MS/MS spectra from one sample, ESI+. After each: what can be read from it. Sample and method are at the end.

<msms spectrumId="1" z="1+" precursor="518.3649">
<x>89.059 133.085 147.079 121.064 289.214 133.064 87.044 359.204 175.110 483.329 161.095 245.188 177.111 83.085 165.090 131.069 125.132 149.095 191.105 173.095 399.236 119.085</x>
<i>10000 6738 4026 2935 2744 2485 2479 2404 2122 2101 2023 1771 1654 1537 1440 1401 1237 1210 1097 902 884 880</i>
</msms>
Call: C27H52NO8+; most likely C27H48O8 as [M+NH4]+. No structure assigned. Estimated probability 0.98. Elutes at 8.8 min.
Annotated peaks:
  83.085 = C6H11+
  87.044 = C4H7O2+
  119.085 = C9H11+
  121.064 = C8H9O+
  125.132 = C9H17+
  131.069 = C6H11O3+
  133.064 = C9H9O+
  147.079 = C10H11O+
  149.095 = C10H13O+
  161.095 = C11H13O+
  165.090 = C10H13O2+
  173.095 = C12H13O+
  175.110 = C12H15O+
  191.105 = C12H15O2+
  245.188 = C17H25O+
  359.204 = C18H31O7+ (C9H21NO lost)
  483.329 = C27H47O7+ (H2O + NH3 lost)

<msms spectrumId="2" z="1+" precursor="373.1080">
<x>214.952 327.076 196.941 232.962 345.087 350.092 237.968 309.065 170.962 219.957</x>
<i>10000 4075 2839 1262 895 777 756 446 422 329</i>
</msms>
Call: No confident match or formula. Elutes at 8.8 min.

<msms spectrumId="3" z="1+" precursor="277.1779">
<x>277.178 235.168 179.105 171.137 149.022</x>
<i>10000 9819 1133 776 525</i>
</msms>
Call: Composition C17H25O3+; not identified further. Estimated probability 0.99. Elutes at 8.8 min.
Annotated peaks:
  149.022 = C8H5O3+ (C9H20 lost)
  171.137 = C10H19O2+ (C7H6O lost)
  179.105 = C11H15O2+ (C6H10O lost)
  235.168 = C15H23O2+ (C2H2O lost)
  277.178 = C17H25O3+ (precursor)

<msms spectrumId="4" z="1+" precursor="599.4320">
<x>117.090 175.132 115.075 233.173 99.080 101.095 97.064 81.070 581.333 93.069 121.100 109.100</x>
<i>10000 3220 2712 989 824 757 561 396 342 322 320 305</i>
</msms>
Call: PPG (10), CC(O)COC(C)COC(C)COC(C)COC(C)COC(C)COC(C)COC(C)COC(C)COC(C)CO or a close isomer (C30H62O11, [M+H]+). Estimated probability 0.95. Elutes at 8.8 min.
Annotated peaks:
  97.064 = C6H9O+
  99.080 = C6H11O+
  101.095 = C6H13O+
  115.075 = C6H11O2+
  117.090 = C6H13O2+
  175.132 = C9H19O3+
  233.173 = C12H25O4+
Ranked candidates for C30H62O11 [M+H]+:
  PPG (10), CC(O)COC(C)COC(C)COC(C)COC(C)COC(C)COC(C)COC(C)COC(C)COC(C)CO (0.50)
  CC(O)COC(C)COC(C)COC(C)COC(C)COCC(C)OCC(C)OCC(C)OCC(C)OCC(C)O (0.09)
  none of these (0.41)

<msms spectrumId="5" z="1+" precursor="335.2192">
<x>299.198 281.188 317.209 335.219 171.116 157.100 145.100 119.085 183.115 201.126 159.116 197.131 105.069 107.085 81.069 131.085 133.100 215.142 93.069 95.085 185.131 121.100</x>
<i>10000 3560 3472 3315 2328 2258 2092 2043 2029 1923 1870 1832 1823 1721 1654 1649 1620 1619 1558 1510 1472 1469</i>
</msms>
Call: Composition C20H31O4+; not identified further. Estimated probability 1.00. Elutes at 8.8 min.
Annotated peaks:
  81.069 = C6H9+
  93.069 = C7H9+
  95.085 = C7H11+
  105.069 = C8H9+
  107.085 = C8H11+
  119.085 = C9H11+
  121.100 = C9H13+
  131.085 = C10H11+
  133.100 = C10H13+
  145.100 = C11H13+ (C9H18O4 lost)
  157.100 = C12H13+ (C8H18O4 lost)
  159.116 = C12H15+ (C8H16O4 lost)
  171.116 = C13H15+ (C7H16O4 lost)
  183.115 = C14H15+ (C6H16O4 lost)
  185.131 = C14H17+ (C6H14O4 lost)
  201.126 = C14H17O+ (C6H14O3 lost)
  215.142 = C15H19O+ (C5H12O3 lost)
  281.188 = C20H25O+ (3 H2O lost)
  299.198 = C20H27O2+ (2 H2O lost)
  317.209 = C20H29O3+ (H2O lost)
  335.219 = C20H31O4+ (precursor)

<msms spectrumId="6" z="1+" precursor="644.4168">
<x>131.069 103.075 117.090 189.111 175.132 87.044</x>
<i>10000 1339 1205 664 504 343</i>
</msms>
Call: C30H62NO13+; most likely C30H58O13 as [M+NH4]+. No structure assigned. Estimated probability 0.98. Elutes at 8.9 min.
Annotated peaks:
  103.075 = C5H11O2+
  117.090 = C6H13O2+
  131.069 = C6H11O3+
  175.132 = C9H19O3+
  189.111 = C9H17O4+

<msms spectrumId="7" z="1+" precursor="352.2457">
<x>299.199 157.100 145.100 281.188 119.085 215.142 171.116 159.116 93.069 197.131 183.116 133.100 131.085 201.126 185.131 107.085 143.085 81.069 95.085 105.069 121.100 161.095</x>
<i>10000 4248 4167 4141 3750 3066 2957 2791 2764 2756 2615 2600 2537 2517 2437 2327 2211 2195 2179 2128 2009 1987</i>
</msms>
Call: C20H34NO4+; most likely C20H30O4 as [M+NH4]+. No structure assigned. Estimated probability 0.99. Elutes at 8.9 min.
Annotated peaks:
  81.069 = C6H9+
  93.069 = C7H9+
  95.085 = C7H11+
  105.069 = C8H9+
  107.085 = C8H11+
  119.085 = C9H11+
  121.100 = C9H13+
  131.085 = C10H11+
  133.100 = C10H13+
  143.085 = C11H11+
  145.100 = C11H13+
  157.100 = C12H13+ (C8H21NO4 lost)
  159.116 = C12H15+ (C8H19NO4 lost)
  161.095 = C11H13O+ (C9H21NO3 lost)
  171.116 = C13H15+ (C7H19NO4 lost)
  183.116 = C14H15+ (C6H19NO4 lost)
  185.131 = C14H17+ (C6H17NO4 lost)
  281.188 = C20H25O+ (H9NO3 lost)
  299.199 = C20H27O2+ (2 H2O + NH3 lost)

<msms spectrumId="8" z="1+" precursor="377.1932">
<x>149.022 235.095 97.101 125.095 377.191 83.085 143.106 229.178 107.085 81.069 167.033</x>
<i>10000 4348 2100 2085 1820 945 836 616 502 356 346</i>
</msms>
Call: Composition C21H29O6+; not identified further. Estimated probability 0.93. Elutes at 8.9 min.
Annotated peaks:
  83.085 = C6H11+
  97.101 = C7H13+
  107.085 = C8H11+
  125.095 = C8H13O+
  143.106 = C8H15O2+
  149.022 = C8H5O3+
  229.178 = C13H25O3+ (C8H4O3 lost)
  235.095 = C13H15O4+ (C8H14O2 lost)
  377.191 = C21H29O6+ (precursor)

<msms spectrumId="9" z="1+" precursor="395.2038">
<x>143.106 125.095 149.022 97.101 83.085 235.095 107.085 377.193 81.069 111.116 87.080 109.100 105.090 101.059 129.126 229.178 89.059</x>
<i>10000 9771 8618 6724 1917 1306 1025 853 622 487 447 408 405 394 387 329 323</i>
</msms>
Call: C21H31O7+; most likely C21H30O7 as [M+H]+. No structure assigned. Estimated probability 0.96. Elutes at 8.9 min.
Annotated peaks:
  81.069 = C6H9+
  83.085 = C6H11+
  87.080 = C5H11O+
  97.101 = C7H13+
  105.090 = C5H13O2+
  107.085 = C8H11+
  109.100 = C8H13+
  111.116 = C8H15+
  125.095 = C8H13O+
  143.106 = C8H15O2+
  149.022 = C8H5O3+
  235.095 = C13H15O4+ (C8H16O3 lost)
  377.193 = C21H29O6+ (H2O lost)

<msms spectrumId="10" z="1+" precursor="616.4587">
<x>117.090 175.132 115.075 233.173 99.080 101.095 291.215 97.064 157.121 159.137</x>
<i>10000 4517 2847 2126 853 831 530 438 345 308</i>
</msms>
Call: PPG (10), CC(O)COC(C)COC(C)COC(C)COC(C)COC(C)COC(C)COC(C)COC(C)COC(C)CO or a close isomer (C30H62O11, [M+NH4]+). Class: Organooxygen compounds. Estimated probability 0.95. Elutes at 8.9 min.
Annotated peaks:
  97.064 = C6H9O+
  99.080 = C6H11O+
  101.095 = C6H13O+
  115.075 = C6H11O2+
  117.090 = C6H13O2+
  175.132 = C9H19O3+
  233.173 = C12H25O4+
  291.215 = C15H31O5+
Ranked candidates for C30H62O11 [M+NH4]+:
  PPG (10), CC(O)COC(C)COC(C)COC(C)COC(C)COC(C)COC(C)COC(C)COC(C)COC(C)CO (0.48)
  CC(O)COC(C)COC(C)COC(C)COC(C)COCC(C)OCC(C)OCC(C)OCC(C)OCC(C)O (0.10)
  none of these (0.42)

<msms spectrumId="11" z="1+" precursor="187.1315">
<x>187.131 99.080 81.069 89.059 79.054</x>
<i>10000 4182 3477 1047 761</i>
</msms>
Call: Composition C10H19O3+; not identified further. Estimated probability 0.99. Elutes at 8.9 min.
Annotated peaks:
  79.054 = C6H7+ (C4H12O3 lost)
  81.069 = C6H9+ (C4H10O3 lost)
  89.059 = C4H9O2+ (C6H10O lost)
  99.080 = C6H11O+ (C4H8O2 lost)
  187.131 = C10H19O3+ (precursor)

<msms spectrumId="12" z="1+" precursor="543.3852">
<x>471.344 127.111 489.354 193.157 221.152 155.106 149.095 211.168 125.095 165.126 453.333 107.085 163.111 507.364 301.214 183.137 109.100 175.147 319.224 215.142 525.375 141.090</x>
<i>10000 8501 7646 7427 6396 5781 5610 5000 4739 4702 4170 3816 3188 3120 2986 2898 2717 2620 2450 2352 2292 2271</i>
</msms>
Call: C30H55O8+; most likely C30H54O8 as [M+H]+. No structure assigned. Class: Prenol lipids. Estimated probability 0.93. Elutes at 8.9 min.
Annotated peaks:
  107.085 = C8H11+
  109.100 = C8H13+
  125.095 = C8H13O+
  127.111 = C8H15O+
  141.090 = C8H13O2+
  149.095 = C10H13O+
  155.106 = C9H15O2+
  163.111 = C11H15O+
  165.126 = C11H17O+
  175.147 = C13H19+
  183.137 = C11H19O2+
  193.157 = C13H21O+
  211.168 = C13H23O2+
  215.142 = C15H19O+
  221.152 = C14H21O2+
  453.333 = C30H45O3+ (H10O5 lost)
  471.344 = C30H47O4+ (H8O4 lost)
  489.354 = C30H49O5+ (3 H2O lost)
  507.364 = C30H51O6+ (2 H2O lost)
  525.375 = C30H53O7+ (H2O lost)

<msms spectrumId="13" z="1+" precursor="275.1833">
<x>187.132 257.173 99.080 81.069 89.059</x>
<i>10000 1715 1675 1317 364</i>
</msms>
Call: C14H27O5+; most likely C14H26O5 as [M+H]+. No structure assigned. Estimated probability 0.98. Elutes at 8.9 min.
Annotated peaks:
  81.069 = C6H9+ (C8H18O5 lost)
  99.080 = C6H11O+ (C8H16O4 lost)
  187.132 = C10H19O3+ (C4H8O2 lost)
  257.173 = C14H25O4+ (H2O lost)
Ranked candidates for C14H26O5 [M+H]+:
  CCC(CO)(COC(=O)C(C)C)COC(=O)C(C)C (0.36)
  [2-(butanoyloxymethyl)-2-(hydroxymethyl)butyl] butanoate, CCCC(=O)OCC(CC)(CO)COC(=O)CCC (0.17)
  none of these (0.47)

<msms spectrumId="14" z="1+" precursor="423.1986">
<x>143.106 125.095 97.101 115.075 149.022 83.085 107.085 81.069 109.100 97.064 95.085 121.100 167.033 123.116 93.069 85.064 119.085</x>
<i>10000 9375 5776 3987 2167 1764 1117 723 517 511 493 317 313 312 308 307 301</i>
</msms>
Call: Tentative composition C22H31O8+. Estimated probability 0.79. Elutes at 9.0 min.
Annotated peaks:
  81.069 = C6H9+
  83.085 = C6H11+
  95.085 = C7H11+
  97.064 = C6H9O+
  97.101 = C7H13+
  107.085 = C8H11+
  109.100 = C8H13+
  115.075 = C6H11O2+
  125.095 = C8H13O+
  143.106 = C8H15O2+
  149.022 = C8H5O3+

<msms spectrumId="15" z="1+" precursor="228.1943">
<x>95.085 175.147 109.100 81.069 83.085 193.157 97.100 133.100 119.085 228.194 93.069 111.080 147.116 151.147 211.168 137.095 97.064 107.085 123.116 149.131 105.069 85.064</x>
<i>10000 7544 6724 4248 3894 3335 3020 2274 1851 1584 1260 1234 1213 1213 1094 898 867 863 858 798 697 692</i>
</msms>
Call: Composition C13H26NO2+; not identified further. Estimated probability 1.00. Elutes at 9.0 min.
Annotated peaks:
  81.069 = C6H9+ (C7H17NO2 lost)
  83.085 = C6H11+ (C7H15NO2 lost)
  85.064 = C5H9O+ (C8H17NO lost)
  93.069 = C7H9+ (C6H17NO2 lost)
  95.085 = C7H11+ (C6H15NO2 lost)
  97.064 = C6H9O+ (C7H17NO lost)
  97.100 = C7H13+ (C6H13NO2 lost)
  105.069 = C8H9+ (C5H17NO2 lost)
  107.085 = C8H11+ (C5H15NO2 lost)
  109.100 = C8H13+ (C5H13NO2 lost)
  111.080 = C7H11O+ (C6H15NO lost)
  119.085 = C9H11+ (C4H15NO2 lost)
  123.116 = C9H15+ (C4H11NO2 lost)
  133.100 = C10H13+ (C3H13NO2 lost)
  147.116 = C11H15+ (C2H11NO2 lost)
  149.131 = C11H17+ (C2H9NO2 lost)
  151.147 = C11H19+ (C2H7NO2 lost)
  175.147 = C13H19+ (2 H2O + NH3 lost)
  193.157 = C13H21O+ (H2O + NH3 lost)
  211.168 = C13H23O2+ (NH3 lost)
  228.194 = C13H26NO2+ (precursor)

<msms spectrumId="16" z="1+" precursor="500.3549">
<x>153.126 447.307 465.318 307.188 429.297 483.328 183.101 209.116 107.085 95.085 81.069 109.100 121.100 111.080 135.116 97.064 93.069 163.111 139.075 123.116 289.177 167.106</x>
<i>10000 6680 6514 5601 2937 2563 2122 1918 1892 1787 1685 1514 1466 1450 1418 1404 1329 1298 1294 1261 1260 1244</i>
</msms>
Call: C27H50NO7+; most likely C27H46O7 as [M+NH4]+. No structure assigned. Estimated probability 0.98. Elutes at 9.0 min.
Annotated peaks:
  81.069 = C6H9+
  93.069 = C7H9+
  95.085 = C7H11+
  97.064 = C6H9O+
  107.085 = C8H11+
  109.100 = C8H13+
  111.080 = C7H11O+
  121.100 = C9H13+
  123.116 = C9H15+
  135.116 = C10H15+
  139.075 = C8H11O2+
  153.126 = C10H17O+
  163.111 = C11H15O+
  167.106 = C10H15O2+
  183.101 = C10H15O3+
  209.116 = C12H17O3+
  429.297 = C27H41O4+ (H9NO3 lost)
  447.307 = C27H43O5+ (2 H2O + NH3 lost)
  465.318 = C27H45O6+ (H2O + NH3 lost)
  483.328 = C27H47O7+ (NH3 lost)

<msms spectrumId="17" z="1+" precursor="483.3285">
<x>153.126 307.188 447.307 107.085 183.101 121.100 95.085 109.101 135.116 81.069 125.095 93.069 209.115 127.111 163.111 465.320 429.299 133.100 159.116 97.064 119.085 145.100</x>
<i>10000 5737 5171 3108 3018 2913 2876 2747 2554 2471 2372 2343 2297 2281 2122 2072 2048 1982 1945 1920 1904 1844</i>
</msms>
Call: Composition C27H47O7+; not identified further. Estimated probability 0.97. May be an in-source fragment of scan 16. Elutes at 9.0 min.
Annotated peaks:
  81.069 = C6H9+
  93.069 = C7H9+
  95.085 = C7H11+
  97.064 = C6H9O+
  107.085 = C8H11+
  109.101 = C8H13+
  119.085 = C9H11+
  121.100 = C9H13+
  125.095 = C8H13O+
  127.111 = C8H15O+
  133.100 = C10H13+
  135.116 = C10H15+
  145.100 = C11H13+
  153.126 = C10H17O+
  159.116 = C12H15+
  163.111 = C11H15O+
  183.101 = C10H15O3+
  209.115 = C12H17O3+
  307.188 = C18H27O4+ (C9H20O3 lost)
  447.307 = C27H43O5+ (2 H2O lost)

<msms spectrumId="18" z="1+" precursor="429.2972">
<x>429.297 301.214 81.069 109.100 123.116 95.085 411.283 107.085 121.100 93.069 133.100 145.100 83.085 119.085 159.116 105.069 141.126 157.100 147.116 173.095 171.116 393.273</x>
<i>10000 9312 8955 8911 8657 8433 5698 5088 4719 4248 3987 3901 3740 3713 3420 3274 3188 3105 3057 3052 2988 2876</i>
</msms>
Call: Composition C27H41O4+; not identified further. Estimated probability 1.00. Co-elutes with scan 16, which gives this ion as a fragment: possibly formed in the source. Elutes at 9.0 min.
Annotated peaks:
  81.069 = C6H9+
  83.085 = C6H11+
  93.069 = C7H9+
  95.085 = C7H11+
  105.069 = C8H9+
  107.085 = C8H11+
  109.100 = C8H13+
  119.085 = C9H11+
  121.100 = C9H13+
  123.116 = C9H15+
  133.100 = C10H13+
  141.126 = C9H17O+
  145.100 = C11H13+
  147.116 = C11H15+
  157.100 = C12H13+
  159.116 = C12H15+
  171.116 = C13H15+
  173.095 = C12H13O+
  301.214 = C20H29O2+ (C7H12O2 lost)
  429.297 = C27H41O4+ (precursor)

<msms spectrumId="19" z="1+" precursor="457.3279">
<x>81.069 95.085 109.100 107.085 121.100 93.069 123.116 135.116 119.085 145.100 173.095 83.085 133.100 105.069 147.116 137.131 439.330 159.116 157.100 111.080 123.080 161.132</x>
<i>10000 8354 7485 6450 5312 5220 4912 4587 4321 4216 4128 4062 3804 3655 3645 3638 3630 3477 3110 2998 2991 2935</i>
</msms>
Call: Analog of Ergosterol peroxide (CC(C)C(C)C=CC(C)C1CCC2C1(C)CCC1C23C=CC2(CC(O)CCC12C)OO3); mass difference +27.9949, +CO. So [M+H]+ of C29H44O4. The formula is firmer than the structure. Elutes at 9.1 min.
Annotated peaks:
  81.069 = C6H9+
  83.085 = C6H11+
  93.069 = C7H9+
  95.085 = C7H11+
  105.069 = C8H9+
  107.085 = C8H11+
  109.100 = C8H13+
  111.080 = C7H11O+
  119.085 = C9H11+
  121.100 = C9H13+
  123.080 = C8H11O+
  123.116 = C9H15+
  133.100 = C10H13+
  135.116 = C10H15+
  137.131 = C10H17+
  145.100 = C11H13+
  147.116 = C11H15+
  157.100 = C12H13+
  159.116 = C12H15+
  161.132 = C12H17+
  173.095 = C12H13O+

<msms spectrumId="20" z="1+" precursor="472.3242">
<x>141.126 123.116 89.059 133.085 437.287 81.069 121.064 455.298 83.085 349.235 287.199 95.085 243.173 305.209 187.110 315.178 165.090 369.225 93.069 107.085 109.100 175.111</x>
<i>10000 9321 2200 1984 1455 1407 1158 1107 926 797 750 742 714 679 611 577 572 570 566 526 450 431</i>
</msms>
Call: C25H46NO7+; most likely C25H42O7 as [M+NH4]+. No structure assigned. Estimated probability 0.97. Elutes at 9.1 min.
Annotated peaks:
  81.069 = C6H9+
  83.085 = C6H11+
  93.069 = C7H9+
  95.085 = C7H11+
  107.085 = C8H11+
  109.100 = C8H13+
  121.064 = C8H9O+
  123.116 = C9H15+
  141.126 = C9H17O+
  165.090 = C10H13O2+
  175.111 = C12H15O+
  187.110 = C13H15O+
  243.173 = C17H23O+
  315.178 = C16H27O6+ (C9H19NO lost)
  369.225 = C20H33O6+ (C5H13NO lost)
  437.287 = C25H41O6+ (H2O + NH3 lost)
  455.298 = C25H43O7+ (NH3 lost)

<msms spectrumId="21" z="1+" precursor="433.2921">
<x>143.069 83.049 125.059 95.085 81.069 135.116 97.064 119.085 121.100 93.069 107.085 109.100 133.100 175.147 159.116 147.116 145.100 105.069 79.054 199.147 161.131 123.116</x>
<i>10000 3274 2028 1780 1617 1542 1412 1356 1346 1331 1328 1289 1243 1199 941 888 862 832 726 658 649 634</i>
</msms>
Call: Composition C26H41O5+; not identified further. Estimated probability 1.00. Elutes at 9.1 min.
Annotated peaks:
  79.054 = C6H7+
  81.069 = C6H9+
  83.049 = C5H7O+
  93.069 = C7H9+
  95.085 = C7H11+
  97.064 = C6H9O+
  105.069 = C8H9+
  107.085 = C8H11+
  109.100 = C8H13+
  119.085 = C9H11+
  121.100 = C9H13+
  123.116 = C9H15+
  125.059 = C7H9O2+
  133.100 = C10H13+
  135.116 = C10H15+
  143.069 = C7H11O3+
  145.100 = C11H13+
  147.116 = C11H15+
  159.116 = C12H15+
  161.131 = C12H17+
  175.147 = C13H19+
  199.147 = C15H19+

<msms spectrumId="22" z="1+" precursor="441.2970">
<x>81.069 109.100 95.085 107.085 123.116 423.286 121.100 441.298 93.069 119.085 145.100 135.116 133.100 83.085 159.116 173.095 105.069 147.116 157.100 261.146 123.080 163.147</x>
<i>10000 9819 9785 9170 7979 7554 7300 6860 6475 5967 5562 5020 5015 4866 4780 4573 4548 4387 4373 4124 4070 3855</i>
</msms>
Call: Composition C28H41O4+; not identified further. Estimated probability 0.98. Elutes at 9.1 min.
Annotated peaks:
  81.069 = C6H9+
  83.085 = C6H11+
  93.069 = C7H9+
  95.085 = C7H11+
  105.069 = C8H9+
  107.085 = C8H11+
  109.100 = C8H13+
  119.085 = C9H11+
  121.100 = C9H13+
  123.080 = C8H11O+
  123.116 = C9H15+
  133.100 = C10H13+
  135.116 = C10H15+
  145.100 = C11H13+
  147.116 = C11H15+
  157.100 = C12H13+
  159.116 = C12H15+
  163.147 = C12H19+
  173.095 = C12H13O+
  423.286 = C28H39O3+ (H2O lost)
  441.298 = C28H41O4+ (precursor)

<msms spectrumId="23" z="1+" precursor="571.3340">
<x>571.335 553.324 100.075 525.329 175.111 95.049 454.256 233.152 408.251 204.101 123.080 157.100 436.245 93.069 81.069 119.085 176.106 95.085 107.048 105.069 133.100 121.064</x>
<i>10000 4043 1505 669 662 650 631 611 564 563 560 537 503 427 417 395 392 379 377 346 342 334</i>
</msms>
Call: Precursor ion composition C32H47N2O7+; no structure assigned. Elutes at 9.1 min.
Annotated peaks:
  81.069 = C6H9+
  93.069 = C7H9+
  95.049 = C6H7O+
  95.085 = C7H11+
  100.075 = C5H10NO+
  105.069 = C8H9+
  107.048 = C7H7O+
  119.085 = C9H11+
  121.064 = C8H9O+
  123.080 = C8H11O+
  133.100 = C10H13+
  157.100 = C12H13+
  175.111 = C12H15O+
  176.106 = C11H14NO+
  204.101 = C12H14NO2+
  233.152 = C15H21O2+
  408.251 = C26H34NO3+ (C6H13NO4 lost)
  436.245 = C27H34NO4+ (C5H13NO3 lost)
  454.256 = C27H36NO5+ (C5H11NO2 lost)
  525.329 = C31H45N2O5+ (CH2O2 lost)
  553.324 = C32H45N2O6+ (H2O lost)
  571.335 = C32H47N2O7+ (precursor)

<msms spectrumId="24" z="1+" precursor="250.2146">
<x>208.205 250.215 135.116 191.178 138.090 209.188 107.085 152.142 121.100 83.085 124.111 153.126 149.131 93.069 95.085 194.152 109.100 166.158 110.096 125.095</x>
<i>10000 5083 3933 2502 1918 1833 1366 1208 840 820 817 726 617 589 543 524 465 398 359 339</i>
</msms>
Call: Composition C16H28NO+; not identified further. Estimated probability 0.99. Elutes at 9.1 min.
Annotated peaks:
  83.085 = C6H11+ (C10H17NO lost)
  93.069 = C7H9+ (C9H19NO lost)
  95.085 = C7H11+ (C9H17NO lost)
  107.085 = C8H11+ (C8H17NO lost)
  109.100 = C8H13+ (C8H15NO lost)
  121.100 = C9H13+ (C7H15NO lost)
  124.111 = C8H14N+ (C8H14O lost)
  135.116 = C10H15+ (C6H13NO lost)
  138.090 = C8H12NO+ (C8H16 lost)
  149.131 = C11H17+ (C5H11NO lost)
  152.142 = C10H18N+ (C6H10O lost)
  153.126 = C10H17O+ (C6H11N lost)
  191.178 = C14H23+ (C2H5NO lost)
  194.152 = C12H20NO+ (C4H8 lost)
  208.205 = C14H26N+ (C2H2O lost)
  209.188 = C14H25O+ (C2H3N lost)
  250.215 = C16H28NO+ (precursor)

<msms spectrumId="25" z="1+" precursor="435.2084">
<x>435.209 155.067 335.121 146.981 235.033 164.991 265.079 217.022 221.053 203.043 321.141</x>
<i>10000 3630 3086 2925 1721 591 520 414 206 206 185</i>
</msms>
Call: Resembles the [M+Na]+ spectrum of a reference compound (CCCCOCCOP(=O)(OCCOCCCC)OCCOCCC(C)O, m/z 437.2275); the precursor differs by -H2. Likely C18H37O8P, observed as [M+Na]+. Likely change: two fewer hydrogens (one more ring or double bond). Treat the relationship as a lead only. Elutes at 9.2 min.
Annotated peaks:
  146.981 = C2H5NaO4P+
  155.067 = C6H12NaO3+
  164.991 = C2H7NaO5P+
  203.043 = C6H13NaO4P+
  217.022 = C6H11NaO5P+
  221.053 = C6H15NaO5P+
  235.033 = C6H13NaO6P+
  321.141 = C12H27NaO6P+ (C6H10O2 lost)
  335.121 = C12H25NaO7P+ (C6H12O lost)
  435.209 = C18H37NaO8P+ (precursor)

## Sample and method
Source given for the study: environmental samples
Instrument: Q Exactive
Run details: material: sea spray aerosol; setting: BEAST 2018 mesocosm experiment; time: time point B; bloom: 2
Dataset: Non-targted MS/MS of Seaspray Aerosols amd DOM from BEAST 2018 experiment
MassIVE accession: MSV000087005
